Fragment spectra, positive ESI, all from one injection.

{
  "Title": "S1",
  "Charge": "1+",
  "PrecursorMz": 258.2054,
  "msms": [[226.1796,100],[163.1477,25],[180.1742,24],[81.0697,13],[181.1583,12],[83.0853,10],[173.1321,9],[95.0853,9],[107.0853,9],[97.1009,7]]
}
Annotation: C14H28NO3+; most likely C14H27NO3 as [M+H]+. No structure assigned. Likely class: Fatty Acyls. tR 5.3 min.
Candidates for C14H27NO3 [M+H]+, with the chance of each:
  COC(=O)CCCCCCCCCCCC(N)=O (in silico): 9%
  14-amino-14-oxotetradecanoic acid, NC(=O)CCCCCCCCCCCCC(=O)O (in silico): 3%
  something else: 88%
Peak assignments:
  81.0697 = C6H9+
  83.0853 = C6H11+
  95.0853 = C7H11+
  97.1009 = C7H13+
  107.0853 = C8H11+
  163.1477 = C12H19+
  173.1321 = C13H17+
  180.1742 = C12H22N+
  181.1583 = C12H21O+
  226.1796 = C13H24NO2+

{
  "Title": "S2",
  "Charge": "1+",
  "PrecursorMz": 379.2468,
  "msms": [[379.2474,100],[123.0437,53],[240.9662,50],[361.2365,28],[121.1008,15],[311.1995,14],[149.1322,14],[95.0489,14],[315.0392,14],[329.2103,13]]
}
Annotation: C22H35O5+; most likely C22H34O5 as [M+H]+. No structure assigned. tR 5.4 min.
Peak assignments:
  95.0489 = C6H7O+
  121.1008 = C9H13+
  123.0437 = C7H7O2+
  149.1322 = C11H17+
  311.1995 = C21H27O2+
  329.2103 = C21H29O3+
  361.2365 = C22H33O4+
  379.2474 = C22H35O5+ precursor

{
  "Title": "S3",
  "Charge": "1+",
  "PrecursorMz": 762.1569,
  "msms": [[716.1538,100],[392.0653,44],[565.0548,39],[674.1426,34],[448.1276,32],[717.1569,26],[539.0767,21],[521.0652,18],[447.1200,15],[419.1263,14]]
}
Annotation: Not annotated. tR 5.4 min.

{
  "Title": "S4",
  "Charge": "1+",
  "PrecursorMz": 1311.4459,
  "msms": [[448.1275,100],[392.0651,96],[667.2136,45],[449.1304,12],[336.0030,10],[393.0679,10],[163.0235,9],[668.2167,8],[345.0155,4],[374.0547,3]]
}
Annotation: Unassigned. tR 5.4 min.

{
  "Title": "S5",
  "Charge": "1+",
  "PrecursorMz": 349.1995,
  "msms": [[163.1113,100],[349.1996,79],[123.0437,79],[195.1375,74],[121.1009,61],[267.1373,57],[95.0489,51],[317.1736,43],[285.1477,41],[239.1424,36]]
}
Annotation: C20H29O5+; most likely C20H28O5 as [M+H]+. No structure assigned. tR 5.4 min.
Peak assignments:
  95.0489 = C6H7O+
  121.1009 = C9H13+
  123.0437 = C7H7O2+
  163.1113 = C11H15O+
  195.1375 = C12H19O2+
  239.1424 = C17H19O+
  267.1373 = C18H19O2+
  285.1477 = C18H21O3+
  317.1736 = C19H25O4+
  349.1996 = C20H29O5+ precursor

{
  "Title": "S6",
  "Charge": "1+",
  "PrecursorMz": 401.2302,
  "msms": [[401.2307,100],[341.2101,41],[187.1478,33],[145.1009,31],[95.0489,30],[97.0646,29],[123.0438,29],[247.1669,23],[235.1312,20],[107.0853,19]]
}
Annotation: The ion is C24H33O5+. tR 5.4 min.
Peak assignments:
  95.0489 = C6H7O+
  97.0646 = C6H9O+
  107.0853 = C8H11+
  123.0438 = C7H7O2+
  145.1009 = C11H13+
  187.1478 = C14H19+
  341.2101 = C22H29O3+
  401.2307 = C24H33O5+ precursor

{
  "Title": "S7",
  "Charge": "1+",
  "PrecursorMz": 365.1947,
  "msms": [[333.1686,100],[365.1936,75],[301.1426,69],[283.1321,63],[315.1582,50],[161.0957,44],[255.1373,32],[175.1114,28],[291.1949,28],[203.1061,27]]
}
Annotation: C20H29O6+; most likely C20H28O6 as [M+H]+. No structure assigned. tR 5.4 min.
Candidates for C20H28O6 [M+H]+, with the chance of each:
  COC(=O)CC1(CC=C(C)CCC=C(C)C(=O)OC)CC(=O)CCC1=O: 14%
  something else: 86%
Peak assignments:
  161.0957 = C11H13O+
  175.1114 = C12H15O+
  203.1061 = C13H15O2+
  255.1373 = C17H19O2+
  283.1321 = C18H19O3+
  291.1949 = C18H27O3+
  301.1426 = C18H21O4+
  315.1582 = C19H23O4+
  333.1686 = C19H25O5+
  365.1936 = C20H29O6+ precursor

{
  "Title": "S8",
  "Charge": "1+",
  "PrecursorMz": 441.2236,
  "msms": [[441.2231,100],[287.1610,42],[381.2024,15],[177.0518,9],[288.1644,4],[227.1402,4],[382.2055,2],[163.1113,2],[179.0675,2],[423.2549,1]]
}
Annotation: C24H34NaO6+; most likely C24H34O6 as [M+Na]+. No structure assigned. tR 5.5 min.
Peak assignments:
  163.1113 = C11H15O+
  177.0518 = C8H10NaO3+
  227.1402 = C14H20NaO+
  287.1610 = C16H24NaO3+
  381.2024 = C22H30NaO4+
  441.2231 = C24H34NaO6+ precursor

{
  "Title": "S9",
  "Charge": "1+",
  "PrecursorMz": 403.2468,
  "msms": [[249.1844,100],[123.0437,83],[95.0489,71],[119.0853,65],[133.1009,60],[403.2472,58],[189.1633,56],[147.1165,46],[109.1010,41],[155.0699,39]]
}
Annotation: The ion is C24H35O5+. Likely class: Prenol lipids. tR 5.5 min.
Peak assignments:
  95.0489 = C6H7O+
  109.1010 = C8H13+
  119.0853 = C9H11+
  123.0437 = C7H7O2+
  133.1009 = C10H13+
  147.1165 = C11H15+
  155.0699 = C8H11O3+
  189.1633 = C14H21+
  249.1844 = C16H25O2+
  403.2472 = C24H35O5+ precursor

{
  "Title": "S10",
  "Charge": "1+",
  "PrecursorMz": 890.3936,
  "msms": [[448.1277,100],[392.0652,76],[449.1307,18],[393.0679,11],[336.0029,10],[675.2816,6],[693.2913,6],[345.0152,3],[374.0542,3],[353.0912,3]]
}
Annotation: No confident match or formula. tR 5.5 min.

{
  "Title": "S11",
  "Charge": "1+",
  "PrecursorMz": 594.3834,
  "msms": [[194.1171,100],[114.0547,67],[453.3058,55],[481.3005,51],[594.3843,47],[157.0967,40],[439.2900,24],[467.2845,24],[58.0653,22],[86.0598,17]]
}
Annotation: C30H52N5O7+; most likely C30H51N5O7 as [M+H]+. No structure assigned. Likely class: Peptidomimetics. tR 5.5 min.
Candidates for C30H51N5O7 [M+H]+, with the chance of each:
  Destruxin B, CCC(C)C1N=C(O)C2CCCN2C(=O)C(CC(C)C)OC(=O)CCN=C(O)C(C)N(C)C(=O)C(C(C)C)N(C)C1=O: 10%
  Bursaphelocide-B, CCC(C)C1N=C(O)C2CCCN2C(=O)C(C(C)CC)OC(=O)CCN=C(O)C(C)N(C)C(=O)C(C(C)C)N(C)C1=O: 5%
  something else: 85%
Peak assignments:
  58.0653 = C3H8N+
  86.0598 = C4H8NO+
  114.0547 = C5H8NO2+
  157.0967 = C7H13N2O2+
  194.1171 = C11H16NO2+
  439.2900 = C22H39N4O5+
  453.3058 = C23H41N4O5+
  467.2845 = C23H39N4O6+
  481.3005 = C24H41N4O6+
  594.3843 = C30H52N5O7+ precursor

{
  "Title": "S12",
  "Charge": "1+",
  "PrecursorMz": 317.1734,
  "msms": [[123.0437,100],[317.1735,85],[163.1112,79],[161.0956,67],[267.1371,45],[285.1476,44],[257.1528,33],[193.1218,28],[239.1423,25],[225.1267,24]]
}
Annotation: The ion is C19H25O4+. tR 5.6 min.
Peak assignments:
  123.0437 = C7H7O2+
  161.0956 = C11H13O+
  163.1112 = C11H15O+
  193.1218 = C12H17O2+
  225.1267 = C16H17O+
  239.1423 = C17H19O+
  257.1528 = C17H21O2+
  267.1371 = C18H19O2+
  285.1476 = C18H21O3+
  317.1735 = C19H25O4+ precursor

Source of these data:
MS platform: Q Exactive
Run type: standard
Method: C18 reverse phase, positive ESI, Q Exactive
Material: altertoxin II
Extract: ethyl acetate
Data set: Chemical and Genetic Fungal Diversity
